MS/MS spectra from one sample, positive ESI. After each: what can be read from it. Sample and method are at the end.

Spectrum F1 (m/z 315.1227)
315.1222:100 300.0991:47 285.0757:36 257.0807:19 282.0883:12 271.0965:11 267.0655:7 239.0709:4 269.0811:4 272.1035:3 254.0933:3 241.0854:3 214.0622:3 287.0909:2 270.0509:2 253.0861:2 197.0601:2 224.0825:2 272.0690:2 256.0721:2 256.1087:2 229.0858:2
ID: Composition C18H19O5+; not identified further. Retention time: 463 s.
Annotated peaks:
- m/z 315.1222 C18H19O5+ (precursor)
- m/z 300.0991 C17H16O5+•
- m/z 287.0909 C16H15O5+
- m/z 285.0757 C16H13O5+
- m/z 282.0883 C17H14O4+•
- m/z 271.0965 C16H15O4+
- m/z 269.0811 C16H13O4+
- m/z 267.0655 C16H11O4+
- m/z 257.0807 C15H13O4+
- m/z 253.0861 C16H13O3+
- m/z 241.0854 C15H13O3+
- m/z 239.0709 C15H11O3+
- m/z 197.0601 C13H9O2+

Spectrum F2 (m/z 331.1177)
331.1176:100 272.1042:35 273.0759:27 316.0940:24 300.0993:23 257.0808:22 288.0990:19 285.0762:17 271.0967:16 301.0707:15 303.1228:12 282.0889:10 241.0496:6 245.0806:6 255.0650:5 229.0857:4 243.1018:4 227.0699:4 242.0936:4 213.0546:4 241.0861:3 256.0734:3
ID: Composition C18H19O6+; not identified further. Retention time: 465 s.
Annotated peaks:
- m/z 331.1176 C18H19O6+ (precursor)
- m/z 316.0940 C17H16O6+•
- m/z 303.1228 C17H19O5+
- m/z 301.0707 C16H13O6+
- m/z 300.0993 C17H16O5+•
- m/z 288.0990 C16H16O5+•
- m/z 285.0762 C16H13O5+
- m/z 282.0889 C17H14O4+•
- m/z 273.0759 C15H13O5+
- m/z 272.1042 C16H16O4+•
- m/z 271.0967 C16H15O4+
- m/z 257.0808 C15H13O4+
- m/z 255.0650 C15H11O4+
- m/z 245.0806 C14H13O4+
- m/z 243.1018 C15H15O3+
- m/z 242.0936 C15H14O3+•
- m/z 241.0861 C15H13O3+
- m/z 241.0496 C14H9O4+
- m/z 229.0857 C14H13O3+
- m/z 227.0699 C14H11O3+
- m/z 213.0546 C13H9O3+

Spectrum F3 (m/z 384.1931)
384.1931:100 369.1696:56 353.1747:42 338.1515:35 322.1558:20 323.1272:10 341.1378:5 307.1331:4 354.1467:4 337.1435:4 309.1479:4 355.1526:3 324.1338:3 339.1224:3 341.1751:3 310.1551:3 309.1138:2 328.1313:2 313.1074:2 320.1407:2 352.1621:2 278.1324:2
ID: No annotation. Retention time: 465 s.

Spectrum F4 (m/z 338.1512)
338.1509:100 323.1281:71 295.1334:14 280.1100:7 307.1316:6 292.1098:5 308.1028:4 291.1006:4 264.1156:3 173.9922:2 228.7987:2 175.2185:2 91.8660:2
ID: Precursor ion composition C16H21FN3O4+; no structure assigned. Co-elutes with F3, which gives this ion as a fragment: possibly formed in the source. Retention time: 466 s.
Annotated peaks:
- m/z 338.1509 C16H21FN3O4+ (precursor)
- m/z 323.1281 C15H18FN3O4+•
- m/z 292.1098 C14H15FN3O3+
- m/z 280.1100 C13H15FN3O3+

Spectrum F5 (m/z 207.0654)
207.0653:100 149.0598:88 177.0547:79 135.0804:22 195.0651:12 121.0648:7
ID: Composition C11H11O4+; not identified further. Retention time: 468 s.
Annotated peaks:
- m/z 207.0653 C11H11O4+ (precursor)
- m/z 177.0547 C10H9O3+
- m/z 149.0598 C9H9O2+
- m/z 135.0804 C9H11O+
- m/z 121.0648 C8H9O+

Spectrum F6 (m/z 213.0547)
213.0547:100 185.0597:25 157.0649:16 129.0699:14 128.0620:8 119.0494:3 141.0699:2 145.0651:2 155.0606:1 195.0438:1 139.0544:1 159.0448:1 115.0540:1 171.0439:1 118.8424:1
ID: Composition C13H9O3+; not identified further. Retention time: 477 s.
Annotated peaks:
- m/z 213.0547 C13H9O3+ (precursor)
- m/z 195.0438 C13H7O2+
- m/z 185.0597 C12H9O2+
- m/z 157.0649 C11H9O+
- m/z 141.0699 C11H9+
- m/z 129.0699 C10H9+
- m/z 128.0620 C10H8+•

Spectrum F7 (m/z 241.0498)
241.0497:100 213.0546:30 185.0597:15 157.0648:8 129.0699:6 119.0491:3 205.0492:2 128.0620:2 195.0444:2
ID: Composition C14H9O4+; not identified further. Retention time: 478 s.
Annotated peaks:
- m/z 241.0497 C14H9O4+ (precursor)
- m/z 213.0546 C13H9O3+
- m/z 195.0444 C13H7O2+
- m/z 185.0597 C12H9O2+
- m/z 157.0648 C11H9O+

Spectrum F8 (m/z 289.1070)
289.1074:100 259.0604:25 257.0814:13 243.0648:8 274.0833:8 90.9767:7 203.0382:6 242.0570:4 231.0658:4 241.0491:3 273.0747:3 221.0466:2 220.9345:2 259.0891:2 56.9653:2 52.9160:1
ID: Tentative: 5,10-dimethoxy-2,2-dimethylpyrano[3,2-g]chromen-8-one (C16H16O5, [M+H]+), COc1c2c(c(OC)c3oc(=O)ccc13)OC(C)(C)C=C2, or a close isomer. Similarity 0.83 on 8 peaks. Retention time: 479 s.
Annotated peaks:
- m/z 289.1074 C16H17O5+ (precursor)
- m/z 274.0833 C15H14O5+•
- m/z 259.0604 C14H11O5+
- m/z 257.0814 C15H13O4+
- m/z 243.0648 C14H11O4+
- m/z 242.0570 C14H10O4+•
- m/z 241.0491 C14H9O4+
- m/z 231.0658 C13H11O4+

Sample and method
MS platform: Q Exactive
Run type: standard
Method: ddMS2 collision energy 45 eV with in-source fragmentation
Material: NIH natural products library pooled plates 8, 10, 18, 20, 28
Data set: IIN - Benchmarking dataset - NIH Natural Products - Dilutions and in-source fragmentation experiments
